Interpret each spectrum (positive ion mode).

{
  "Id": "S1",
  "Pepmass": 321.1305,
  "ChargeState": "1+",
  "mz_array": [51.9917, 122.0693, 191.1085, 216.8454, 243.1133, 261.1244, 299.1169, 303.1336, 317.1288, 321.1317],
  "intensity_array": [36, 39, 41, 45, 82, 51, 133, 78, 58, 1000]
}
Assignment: No confident match or formula. RT = 3.1 min

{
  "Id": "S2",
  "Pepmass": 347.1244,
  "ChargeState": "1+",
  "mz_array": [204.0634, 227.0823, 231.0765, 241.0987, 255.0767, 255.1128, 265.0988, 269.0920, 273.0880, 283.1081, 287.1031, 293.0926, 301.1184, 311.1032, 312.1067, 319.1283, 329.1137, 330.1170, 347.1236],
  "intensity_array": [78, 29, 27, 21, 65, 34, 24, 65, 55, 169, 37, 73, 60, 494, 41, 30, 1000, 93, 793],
  "ion": ["", "", "", "", "C14H11N2O3+ (loss of C3H8O3)", "", "", "C15H13N2O3+ (loss of C2H6O3)", "C14H13N2O4+ (loss of C3H6O2)", "C16H15N2O3+ (loss of CH2O2 + H2O)", "", "C17H13N2O3+ (loss of 3 H2O)", "C16H17N2O4+ (loss of CH2O2)", "C17H15N2O4+ (loss of 2 H2O)", "", "", "C17H17N2O5+ (loss of H2O)", "", "precursor"]
}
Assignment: Likely formula C17H18N2O6 ([M+H]+, ion C17H19N2O6+). Estimated probability 0.90. RT = 3.1 min.
Ranked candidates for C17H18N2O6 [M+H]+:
O=Cc1cc(CCC(=O)O)c(Cc2[nH]c(C=O)cc2CCC(=O)O)[nH]1 21%
other 79%

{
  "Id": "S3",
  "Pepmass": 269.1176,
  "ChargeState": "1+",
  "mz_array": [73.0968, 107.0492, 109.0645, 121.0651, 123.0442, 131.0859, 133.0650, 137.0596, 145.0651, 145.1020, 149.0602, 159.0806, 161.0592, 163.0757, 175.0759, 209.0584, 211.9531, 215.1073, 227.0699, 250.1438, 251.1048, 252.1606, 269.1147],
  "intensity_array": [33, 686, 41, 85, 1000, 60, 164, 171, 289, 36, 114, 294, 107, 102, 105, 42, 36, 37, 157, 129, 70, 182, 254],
  "ion": ["", "C7H7O+ (loss of C10H10O2)", "C7H9O+ (loss of C10H8O2)", "C8H9O+ (loss of C9H8O2)", "C7H7O2+ (loss of C10H10O)", "C10H11+ (loss of C7H6O3)", "C9H9O+ (loss of C8H8O2)", "C8H9O2+ (loss of C9H8O)", "C10H9O+ (loss of C7H8O2)", "", "C9H9O2+ (loss of C8H8O)", "C11H11O+ (loss of C6H6O2)", "C10H9O2+ (loss of C7H8O)", "C10H11O2+ (loss of C7H6O)", "C11H11O2+ (loss of C6H6O)", "", "", "", "C14H11O3+ (loss of C3H6)", "", "", "", "precursor"]
}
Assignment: The ion is C17H17O3+. Estimated probability 1.00. RT = 3.1 min

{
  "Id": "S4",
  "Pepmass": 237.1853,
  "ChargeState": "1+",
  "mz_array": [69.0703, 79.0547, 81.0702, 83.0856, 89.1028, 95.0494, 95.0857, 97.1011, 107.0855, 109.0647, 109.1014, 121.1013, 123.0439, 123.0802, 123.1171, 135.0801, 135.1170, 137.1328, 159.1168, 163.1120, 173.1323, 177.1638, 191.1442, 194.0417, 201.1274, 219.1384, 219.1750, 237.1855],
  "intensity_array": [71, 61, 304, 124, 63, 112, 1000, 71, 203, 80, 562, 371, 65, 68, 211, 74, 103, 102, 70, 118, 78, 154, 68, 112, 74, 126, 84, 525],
  "ion": ["C5H9+ (loss of C10H16O2)", "C6H7+ (loss of C9H18O2)", "C6H9+ (loss of C9H16O2)", "C6H11+ (loss of C9H14O2)", "", "C6H7O+ (loss of C9H18O)", "C7H11+ (loss of C8H14O2)", "C7H13+ (loss of C8H12O2)", "C8H11+ (loss of C7H14O2)", "C7H9O+ (loss of C8H16O)", "C8H13+ (loss of C7H12O2)", "C9H13+ (loss of C6H12O2)", "C7H7O2+ (loss of C8H18)", "C8H11O+ (loss of C7H14O)", "C9H15+ (loss of C6H10O2)", "C9H11O+ (loss of C6H14O)", "C10H15+ (loss of C5H10O2)", "C10H17+ (loss of C5H8O2)", "C12H15+ (loss of C3H10O2)", "C11H15O+ (loss of C4H10O)", "C13H17+ (loss of C2H8O2)", "C13H21+ (loss of C2H4O2)", "C13H19O+ (loss of C2H6O)", "", "", "", "C15H23O+ (loss of H2O)", "precursor"]
}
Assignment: The ion is C15H25O2+. Estimated probability 1.00. RT = 3.1 min

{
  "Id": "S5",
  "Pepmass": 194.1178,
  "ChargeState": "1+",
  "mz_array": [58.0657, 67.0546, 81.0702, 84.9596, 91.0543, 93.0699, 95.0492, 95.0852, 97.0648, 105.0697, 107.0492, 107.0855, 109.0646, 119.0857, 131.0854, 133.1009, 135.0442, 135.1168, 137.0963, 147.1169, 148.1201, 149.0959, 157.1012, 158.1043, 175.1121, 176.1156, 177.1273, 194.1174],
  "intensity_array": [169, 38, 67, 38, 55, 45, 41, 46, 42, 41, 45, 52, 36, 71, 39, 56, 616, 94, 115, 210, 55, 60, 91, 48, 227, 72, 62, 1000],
  "ion": ["C3H8N+ (loss of C8H8O2)", "C5H7+ (loss of C6H9NO2)", "C6H9+ (loss of C5H7NO2)", "", "C7H7+ (loss of C4H9NO2)", "C7H9+ (loss of C4H7NO2)", "C6H7O+ (loss of C5H9NO)", "C7H11+ (loss of C4H5NO2)", "C6H9O+ (loss of C5H7NO)", "C8H9+ (loss of C3H7NO2)", "C7H7O+ (loss of C4H9NO)", "C8H11+ (loss of C3H5NO2)", "C7H9O+ (loss of C4H7NO)", "C9H11+ (loss of C2H5NO2)", "C10H11+ (loss of CH5NO2)", "C10H13+ (loss of CH3NO2)", "C8H7O2+ (loss of C3H9N)", "C10H15+ (loss of CHNO2)", "C9H13O+ (loss of C2H3NO)", "", "", "C10H13O+ (loss of CH3NO)", "", "", "", "", "", "precursor"]
}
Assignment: The ion is C11H16NO2+. Estimated probability 0.99. RT = 3.1 min.
Ranked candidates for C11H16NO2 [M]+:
(4-carboxyphenyl)methyl-trimethylazanium, C[N+](C)(C)Cc1ccc(C(=O)O)cc1 21%
(3-carboxyphenyl)methyl-trimethylazanium, C[N+](C)(C)Cc1cccc(C(=O)O)c1 20%
other 59%

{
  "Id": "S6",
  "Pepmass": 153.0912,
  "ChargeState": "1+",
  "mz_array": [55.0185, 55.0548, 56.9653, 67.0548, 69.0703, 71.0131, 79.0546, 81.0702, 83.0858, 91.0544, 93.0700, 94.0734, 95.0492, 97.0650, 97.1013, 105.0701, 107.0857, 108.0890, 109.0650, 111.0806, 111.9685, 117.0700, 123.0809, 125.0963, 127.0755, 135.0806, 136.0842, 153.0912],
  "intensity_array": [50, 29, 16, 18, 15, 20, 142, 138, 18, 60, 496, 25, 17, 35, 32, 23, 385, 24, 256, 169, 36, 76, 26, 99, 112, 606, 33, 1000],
  "ion": ["C3H3O+ (loss of C6H10O)", "C4H7+ (loss of C5H6O2)", "", "", "", "", "C6H7+ (loss of C3H6O2)", "C6H9+ (loss of C3H4O2)", "", "C7H7+ (loss of C2H6O2)", "C7H9+ (loss of C2H4O2)", "", "", "C6H9O+ (loss of C3H4O)", "C7H13+ (loss of C2O2)", "", "C8H11+ (loss of CH2O2)", "", "C7H9O+ (loss of C2H4O)", "C7H11O+ (loss of C2H2O)", "", "C9H9+ (loss of 2 H2O)", "C8H11O+ (loss of CH2O)", "C8H13O+ (loss of CO)", "C7H11O2+ (loss of C2H2)", "C9H11O+ (loss of H2O)", "", "precursor"]
}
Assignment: The ion is C9H13O2+. Estimated probability 1.00. RT = 3.1 min

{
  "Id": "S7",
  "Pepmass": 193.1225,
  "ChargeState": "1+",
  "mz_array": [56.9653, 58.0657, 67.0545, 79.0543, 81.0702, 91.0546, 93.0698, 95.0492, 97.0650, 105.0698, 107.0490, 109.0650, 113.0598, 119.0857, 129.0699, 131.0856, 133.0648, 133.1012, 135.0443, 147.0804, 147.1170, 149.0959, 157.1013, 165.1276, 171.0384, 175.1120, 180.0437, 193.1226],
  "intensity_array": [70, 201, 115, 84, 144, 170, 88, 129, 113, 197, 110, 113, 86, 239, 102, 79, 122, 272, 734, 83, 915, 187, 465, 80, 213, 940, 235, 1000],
  "ion": ["", "", "C5H7+ (loss of C7H10O2)", "C6H7+ (loss of C6H10O2)", "C6H9+ (loss of C6H8O2)", "C7H7+ (loss of C5H10O2)", "C7H9+ (loss of C5H8O2)", "C6H7O+ (loss of C6H10O)", "C6H9O+ (loss of C6H8O)", "C8H9+ (loss of C4H8O2)", "C7H7O+ (loss of C5H10O)", "C7H9O+ (loss of C5H8O)", "C6H9O2+ (loss of C6H8)", "C9H11+ (loss of C3H6O2)", "C10H9+ (loss of C2H8O2)", "C10H11+ (loss of C2H6O2)", "C9H9O+ (loss of C3H8O)", "C10H13+ (loss of C2H4O2)", "C8H7O2+ (loss of C4H10)", "C10H11O+ (loss of C2H6O)", "C11H15+ (loss of CH2O2)", "C10H13O+ (loss of C2H4O)", "C12H13+ (loss of 2 H2O)", "C11H17O+ (loss of CO)", "", "C12H15O+ (loss of H2O)", "", "precursor"]
}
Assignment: The ion is C12H17O2+. Estimated probability 1.00. RT = 3.1 min

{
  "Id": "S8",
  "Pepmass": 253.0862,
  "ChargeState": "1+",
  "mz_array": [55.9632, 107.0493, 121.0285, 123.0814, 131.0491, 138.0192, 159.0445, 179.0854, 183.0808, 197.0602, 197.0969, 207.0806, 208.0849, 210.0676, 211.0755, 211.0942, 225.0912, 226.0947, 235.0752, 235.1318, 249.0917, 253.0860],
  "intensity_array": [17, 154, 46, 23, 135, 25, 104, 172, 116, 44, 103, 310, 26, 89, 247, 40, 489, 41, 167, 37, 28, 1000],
  "ion": ["", "C7H7O+ (loss of C9H6O2)", "C7H5O2+ (loss of C9H8O)", "", "C9H7O+ (loss of C7H6O2)", "", "C10H7O2+ (loss of C6H6O)", "C14H11+ (loss of C2H2O3)", "C13H11O+ (loss of C3H2O2)", "C13H9O2+ (loss of C3H4O)", "C14H13O+ (loss of C2O2)", "C15H11O+ (loss of CH2O2)", "", "C14H10O2+•", "C14H11O2+ (loss of C2H2O)", "", "C15H13O2+ (loss of CO)", "", "C16H11O2+ (loss of H2O)", "", "", "precursor"]
}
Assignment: The ion is C16H13O3+. Estimated probability 1.00. RT = 3.2 min

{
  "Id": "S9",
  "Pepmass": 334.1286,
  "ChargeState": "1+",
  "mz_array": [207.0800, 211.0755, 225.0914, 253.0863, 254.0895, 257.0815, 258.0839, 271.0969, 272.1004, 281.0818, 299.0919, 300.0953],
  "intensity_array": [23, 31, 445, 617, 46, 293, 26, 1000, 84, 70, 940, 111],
  "ion": ["", "", "C15H13O2+ (loss of C2H7NO4)", "C16H13O3+ (loss of CH7NO3)", "", "C15H13O4+ (loss of C2H7NO2)", "", "C16H15O4+ (loss of CH5NO2)", "", "C17H13O4+ (loss of 2 H2O + NH3)", "C17H15O5+ (loss of H2O + NH3)", ""]
}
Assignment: Likely formula C17H16O6 ([M+NH4]+, ion C17H20NO6+). Estimated probability 0.98. RT = 3.2 min.
Ranked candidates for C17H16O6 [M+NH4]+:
O=C(O)Cc1cc(Cc2ccc(O)c(CC(=O)O)c2)ccc1O 20%
O=C(O)CCc1ccc(O)c(-c2cc(CC(=O)O)ccc2O)c1 (in silico) 4%
other 76%

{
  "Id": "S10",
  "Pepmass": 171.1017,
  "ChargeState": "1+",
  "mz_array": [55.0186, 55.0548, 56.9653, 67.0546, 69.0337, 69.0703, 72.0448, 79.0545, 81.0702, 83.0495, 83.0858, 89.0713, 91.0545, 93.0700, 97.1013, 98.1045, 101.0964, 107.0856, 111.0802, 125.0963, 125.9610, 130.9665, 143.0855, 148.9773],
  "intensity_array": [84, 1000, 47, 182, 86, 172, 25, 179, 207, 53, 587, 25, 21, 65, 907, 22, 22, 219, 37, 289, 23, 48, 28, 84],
  "ion": ["C3H3O+ (loss of C6H12O2)", "C4H7+ (loss of C5H8O3)", "", "C5H7+ (loss of C4H8O3)", "C4H5O+ (loss of C5H10O2)", "C5H9+ (loss of C4H6O3)", "", "C6H7+ (loss of C3H8O3)", "C6H9+ (loss of C3H6O3)", "C5H7O+ (loss of C4H8O2)", "C6H11+ (loss of C3H4O3)", "", "", "C7H9+ (loss of C2H6O3)", "C7H13+ (loss of C2H2O3)", "", "", "C8H11+ (loss of CH2O2 + H2O)", "", "C8H13O+ (loss of CH2O2)", "", "", "", ""]
}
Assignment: The ion is C9H15O3+. Estimated probability 1.00. RT = 3.2 min

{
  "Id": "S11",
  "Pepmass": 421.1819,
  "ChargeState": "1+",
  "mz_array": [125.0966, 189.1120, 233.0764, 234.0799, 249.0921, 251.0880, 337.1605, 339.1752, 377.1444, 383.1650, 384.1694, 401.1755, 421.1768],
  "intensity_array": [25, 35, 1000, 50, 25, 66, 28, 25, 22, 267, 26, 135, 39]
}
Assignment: Not annotated. RT = 3.2 min

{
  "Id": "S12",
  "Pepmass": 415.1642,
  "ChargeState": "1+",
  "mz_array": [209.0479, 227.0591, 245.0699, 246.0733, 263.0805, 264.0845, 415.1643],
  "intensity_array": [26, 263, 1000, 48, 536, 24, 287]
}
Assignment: No annotation. RT = 3.2 min

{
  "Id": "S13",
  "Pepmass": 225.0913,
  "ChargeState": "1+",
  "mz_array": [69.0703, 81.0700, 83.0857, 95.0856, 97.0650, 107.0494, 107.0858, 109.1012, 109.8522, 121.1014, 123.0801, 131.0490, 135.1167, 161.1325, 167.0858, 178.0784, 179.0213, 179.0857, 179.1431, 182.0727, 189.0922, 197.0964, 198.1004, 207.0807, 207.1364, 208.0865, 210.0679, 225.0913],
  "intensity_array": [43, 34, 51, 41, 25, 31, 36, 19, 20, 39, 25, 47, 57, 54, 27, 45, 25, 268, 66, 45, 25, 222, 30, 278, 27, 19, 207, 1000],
  "ion": ["", "", "", "", "", "C7H7O+ (loss of C8H6O)", "", "", "", "", "", "C9H7O+ (loss of C6H6O)", "", "", "C13H11+ (loss of C2H2O2)", "C14H10+•", "", "C14H11+ (loss of CH2O2)", "", "C13H10O+•", "", "C14H13O+ (loss of CO)", "", "C15H11O+ (loss of H2O)", "", "", "C14H10O2+•", "precursor"]
}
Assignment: The ion is C15H13O2+. Estimated probability 1.00. RT = 3.2 min

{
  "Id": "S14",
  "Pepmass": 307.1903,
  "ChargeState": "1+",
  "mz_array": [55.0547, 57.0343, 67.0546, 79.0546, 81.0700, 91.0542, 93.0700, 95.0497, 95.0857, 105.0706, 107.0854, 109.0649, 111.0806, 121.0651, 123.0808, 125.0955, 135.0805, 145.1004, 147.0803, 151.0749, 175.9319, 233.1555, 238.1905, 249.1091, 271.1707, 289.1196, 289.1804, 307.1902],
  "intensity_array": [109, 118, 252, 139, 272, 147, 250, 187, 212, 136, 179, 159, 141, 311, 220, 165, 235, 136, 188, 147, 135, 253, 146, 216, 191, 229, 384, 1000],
  "ion": ["C4H7+", "C3H5O+", "C5H7+", "C6H7+", "C6H9+", "C7H7+", "C7H9+", "C6H7O+", "C7H11+", "C8H9+", "C8H11+", "C7H9O+ (loss of C11H18O3)", "C7H11O+ (loss of C11H16O3)", "C8H9O+ (loss of C10H18O3)", "C8H11O+ (loss of C10H16O3)", "C8H13O+ (loss of C10H14O3)", "C9H11O+ (loss of C9H16O3)", "C11H13+ (loss of C7H14O4)", "C10H11O+ (loss of C8H16O3)", "C9H11O2+ (loss of C9H16O2)", "", "", "", "", "", "", "C18H25O3+ (loss of H2O)", "precursor"]
}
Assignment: The ion is C18H27O4+. Estimated probability 1.00. RT = 3.3 min

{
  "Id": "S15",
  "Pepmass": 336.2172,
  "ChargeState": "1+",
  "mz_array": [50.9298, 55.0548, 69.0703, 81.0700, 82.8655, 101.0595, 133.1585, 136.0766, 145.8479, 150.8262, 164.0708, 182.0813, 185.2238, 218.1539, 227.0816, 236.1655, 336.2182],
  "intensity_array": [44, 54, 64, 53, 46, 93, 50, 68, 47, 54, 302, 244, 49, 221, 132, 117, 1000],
  "ion": ["", "C4H7+", "C5H9+", "C6H9+", "", "C5H9O2+", "", "C8H10NO+", "", "", "C9H10NO2+ (loss of C10H20O2)", "C9H12NO3+ (loss of C10H18O)", "", "C14H20NO+ (loss of C5H10O3)", "", "C14H22NO2+ (loss of C5H8O2)", "precursor"]
}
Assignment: The ion is C19H30NO4+. Estimated probability 0.95. RT = 3.3 min

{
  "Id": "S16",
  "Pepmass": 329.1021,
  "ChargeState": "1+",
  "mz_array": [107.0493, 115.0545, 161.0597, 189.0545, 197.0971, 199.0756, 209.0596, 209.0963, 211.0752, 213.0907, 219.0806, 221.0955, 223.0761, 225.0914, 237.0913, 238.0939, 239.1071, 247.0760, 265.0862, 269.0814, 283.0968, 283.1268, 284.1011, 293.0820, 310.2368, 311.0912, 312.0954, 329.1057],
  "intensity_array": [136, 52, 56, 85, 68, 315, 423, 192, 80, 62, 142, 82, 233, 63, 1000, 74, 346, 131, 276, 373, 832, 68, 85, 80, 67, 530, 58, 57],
  "ion": ["C7H7O+", "C9H7+", "C10H9O2+ (loss of C8H8O4)", "C11H9O3+ (loss of C7H8O3)", "C14H13O+ (loss of C4H4O5)", "C13H11O2+ (loss of C5H6O4)", "C14H9O2+ (loss of C4H8O4)", "C15H13O+ (loss of C3H4O5)", "C14H11O2+ (loss of C4H6O4)", "C14H13O2+ (loss of C4H4O4)", "C16H11O+ (loss of C2H6O5)", "C16H13O+ (loss of C2H4O5)", "C15H11O2+ (loss of C3H6O4)", "C15H13O2+ (loss of C3H4O4)", "C16H13O2+ (loss of C2H4O4)", "", "C16H15O2+ (loss of C2H2O4)", "C17H11O2+ (loss of CH6O4)", "C17H13O3+ (loss of CH2O2 + H2O)", "C16H13O4+ (loss of C2H4O2)", "C17H15O4+ (loss of CH2O2)", "", "", "C18H13O4+ (loss of 2 H2O)", "", "C18H15O5+ (loss of H2O)", "", "precursor"]
}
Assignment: Likely formula C18H16O6 ([M+H]+, ion C18H17O6+). Estimated probability 0.96. RT = 3.3 min

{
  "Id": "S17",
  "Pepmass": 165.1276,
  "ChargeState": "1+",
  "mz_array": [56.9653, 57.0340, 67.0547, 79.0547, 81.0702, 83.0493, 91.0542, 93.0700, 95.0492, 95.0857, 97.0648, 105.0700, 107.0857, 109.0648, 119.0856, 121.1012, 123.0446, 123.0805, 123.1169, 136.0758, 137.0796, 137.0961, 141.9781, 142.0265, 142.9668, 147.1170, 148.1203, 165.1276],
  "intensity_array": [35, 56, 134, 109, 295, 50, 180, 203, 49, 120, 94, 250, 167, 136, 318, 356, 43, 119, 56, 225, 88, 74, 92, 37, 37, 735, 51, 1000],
  "ion": ["", "C3H5O+ (loss of C8H12)", "C5H7+ (loss of C6H10O)", "C6H7+ (loss of C5H10O)", "C6H9+ (loss of C5H8O)", "C5H7O+ (loss of C6H10)", "C7H7+ (loss of C4H10O)", "C7H9+ (loss of C4H8O)", "C6H7O+ (loss of C5H10)", "C7H11+ (loss of C4H6O)", "C6H9O+ (loss of C5H8)", "C8H9+ (loss of C3H8O)", "C8H11+ (loss of C3H6O)", "C7H9O+ (loss of C4H8)", "C9H11+ (loss of C2H6O)", "C9H13+ (loss of C2H4O)", "", "C8H11O+ (loss of C3H6)", "C9H15+ (loss of C2H2O)", "", "", "C9H13O+ (loss of C2H4)", "", "", "", "C11H15+ (loss of H2O)", "", "precursor"]
}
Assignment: The ion is C11H17O+. Class: Organooxygen compounds. Estimated probability 1.00. RT = 3.3 min

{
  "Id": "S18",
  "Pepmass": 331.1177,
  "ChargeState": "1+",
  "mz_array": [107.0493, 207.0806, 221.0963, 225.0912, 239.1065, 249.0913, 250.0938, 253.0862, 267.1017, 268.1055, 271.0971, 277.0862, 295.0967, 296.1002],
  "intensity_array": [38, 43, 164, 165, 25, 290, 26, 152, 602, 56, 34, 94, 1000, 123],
  "ion": ["", "C15H11O+ (loss of C3H8O5)", "C16H13O+ (loss of C2H6O5)", "C15H13O2+ (loss of C3H6O4)", "", "C17H13O2+ (loss of CH6O4)", "", "C16H13O3+ (loss of C2H6O3)", "C17H15O3+ (loss of CH2O2 + H2O)", "", "", "C18H13O3+ (loss of 3 H2O)", "C18H15O4+ (loss of 2 H2O)", ""]
}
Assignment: Likely formula C18H18O6 ([M+H]+, ion C18H19O6+). Estimated probability 0.91. RT = 3.4 min.
Ranked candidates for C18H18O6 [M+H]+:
O=C(O)CCc1ccc(O)c(-c2cc(CCC(=O)O)ccc2O)c1 26%
O=C(O)CCc1ccc(Oc2cc(CCC(=O)O)ccc2O)cc1 8%
other 66%

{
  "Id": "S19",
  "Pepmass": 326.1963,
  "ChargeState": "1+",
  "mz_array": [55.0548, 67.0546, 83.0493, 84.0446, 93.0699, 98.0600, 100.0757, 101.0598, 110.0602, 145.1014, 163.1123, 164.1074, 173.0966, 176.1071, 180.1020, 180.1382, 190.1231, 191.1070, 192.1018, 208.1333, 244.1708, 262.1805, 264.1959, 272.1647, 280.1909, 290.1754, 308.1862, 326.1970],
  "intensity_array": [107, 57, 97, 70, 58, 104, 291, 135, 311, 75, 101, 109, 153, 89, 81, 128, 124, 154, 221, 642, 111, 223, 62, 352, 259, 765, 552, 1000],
  "ion": ["C4H7+", "C5H7+", "C5H7O+", "C4H6NO+", "C7H9+", "C5H8NO+", "C5H10NO+", "C5H9O2+", "C6H8NO+", "C11H13+ (loss of C6H15NO5)", "C11H15O+ (loss of C6H13NO4)", "C10H14NO+ (loss of C7H14O4)", "C12H13O+ (loss of C5H15NO4)", "C11H14NO+ (loss of C6H14O4)", "C10H14NO2+ (loss of C7H14O3)", "C11H18NO+ (loss of C6H10O4)", "C12H16NO+ (loss of C5H12O4)", "C12H15O2+ (loss of C5H13NO3)", "C11H14NO2+ (loss of C6H14O3)", "C12H18NO2+ (loss of C5H10O3)", "C16H22NO+ (loss of CH6O4)", "C16H24NO2+ (loss of CH2O2 + H2O)", "C16H26NO2+ (loss of CH2O3)", "C17H22NO2+ (loss of 3 H2O)", "C16H26NO3+ (loss of CH2O2)", "C17H24NO3+ (loss of 2 H2O)", "C17H26NO4+ (loss of H2O)", "precursor"]
}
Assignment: The ion is C17H28NO5+. Estimated probability 0.99. RT = 3.4 min

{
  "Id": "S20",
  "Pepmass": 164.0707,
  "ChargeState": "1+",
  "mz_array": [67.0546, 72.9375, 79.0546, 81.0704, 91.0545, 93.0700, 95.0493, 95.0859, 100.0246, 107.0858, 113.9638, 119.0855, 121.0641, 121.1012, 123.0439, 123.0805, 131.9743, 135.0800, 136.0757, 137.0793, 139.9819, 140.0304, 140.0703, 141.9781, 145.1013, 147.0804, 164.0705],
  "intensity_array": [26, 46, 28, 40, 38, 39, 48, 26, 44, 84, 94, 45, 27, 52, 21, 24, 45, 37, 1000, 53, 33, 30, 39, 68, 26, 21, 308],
  "ion": ["", "", "", "C6H9+ (loss of C3HNO2)", "", "", "C6H7O+ (loss of C3H3NO)", "", "", "", "", "", "", "", "", "", "", "", "C8H10NO+ (loss of CO)", "", "", "", "", "", "", "", "precursor"]
}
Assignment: The ion is C9H10NO2+. Estimated probability 0.98. RT = 3.5 min.
Ranked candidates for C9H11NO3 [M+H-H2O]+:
Tyrosine, NC(Cc1ccc(O)cc1)C(=O)O 15%
2-(2-imino-6-oxocyclohexylidene)propanoic acid, CC(C(=O)O)=C1C(=N)CCCC1=O 5%
CC(=O)c1c(CO)cnc(C)c1O 4%
3-Hydroxyphenylalanine, NC(Cc1cccc(O)c1)C(=O)O 3%
other 73%

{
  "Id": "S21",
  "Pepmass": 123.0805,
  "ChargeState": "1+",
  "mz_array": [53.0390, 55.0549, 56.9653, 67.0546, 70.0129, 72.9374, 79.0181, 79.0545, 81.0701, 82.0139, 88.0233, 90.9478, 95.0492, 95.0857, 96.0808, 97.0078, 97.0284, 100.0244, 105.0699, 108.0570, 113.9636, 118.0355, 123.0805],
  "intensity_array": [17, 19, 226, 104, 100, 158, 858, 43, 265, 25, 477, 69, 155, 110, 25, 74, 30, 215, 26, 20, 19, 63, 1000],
  "ion": ["", "", "", "C5H7+ (loss of C3H4O)", "", "", "C5H3O+ (loss of C3H8)", "C6H7+ (loss of C2H4O)", "C6H9+ (loss of C2H2O)", "", "", "", "C6H7O+ (loss of C2H4)", "C7H11+ (loss of CO)", "", "", "", "", "", "", "", "", "precursor"]
}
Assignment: Likely formula C8H10O ([M+H]+, ion C8H11O+). Class: Benzene and substituted derivatives. Estimated probability 0.97. RT = 3.5 min.
Ranked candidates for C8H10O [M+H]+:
4-Methylbenzyl alcohol, Cc1ccc(CO)cc1 9%
Benzyl methyl ether, COCc1ccccc1 6%
1-Phenylethanol, CC(O)c1ccccc1 5%
2-Methylbenzyl alcohol, Cc1ccccc1CO 5%
2-Phenylethanol, OCCc1ccccc1 4%
other 71%

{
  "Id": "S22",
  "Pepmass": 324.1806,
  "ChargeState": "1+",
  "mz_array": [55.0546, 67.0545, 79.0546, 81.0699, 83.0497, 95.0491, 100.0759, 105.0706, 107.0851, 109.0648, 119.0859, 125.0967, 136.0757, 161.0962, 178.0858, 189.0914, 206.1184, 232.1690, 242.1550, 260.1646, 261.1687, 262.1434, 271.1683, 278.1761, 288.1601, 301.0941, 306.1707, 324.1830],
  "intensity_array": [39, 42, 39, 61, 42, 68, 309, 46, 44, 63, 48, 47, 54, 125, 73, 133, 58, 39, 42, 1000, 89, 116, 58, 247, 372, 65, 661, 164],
  "ion": ["", "C5H7+", "", "C6H9+", "C5H7O+", "C6H7O+", "C5H10NO+", "C8H9+", "C8H11+", "C7H9O+", "C9H11+", "C8H13O+ (loss of C9H13NO4)", "C8H10NO+ (loss of C9H16O4)", "C11H13O+ (loss of C6H13NO4)", "C10H12NO2+ (loss of C7H14O3)", "C12H13O2+ (loss of C5H13NO3)", "C12H16NO2+ (loss of C5H10O3)", "", "C16H20NO+ (loss of CH6O4)", "C16H22NO2+ (loss of CH2O2 + H2O)", "", "C15H20NO3+ (loss of C2H6O2)", "", "C16H24NO3+ (loss of CH2O2)", "C17H22NO3+ (loss of 2 H2O)", "", "C17H24NO4+ (loss of H2O)", "precursor"]
}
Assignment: The ion is C17H26NO5+. Estimated probability 1.00. RT = 3.5 min

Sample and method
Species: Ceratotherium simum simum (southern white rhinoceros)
MS platform: Q Exactive
This injection: material: feces; extract: methanol-water (1:1); method: C18 reverse phase, positive ESI, Q Exactive; health: healthy; sex: female; setting: zoo; latitude and longitude as deposited: 32.88 N, 117.23 W
Dataset: SD Zoo - Rhino fecal samples 2019
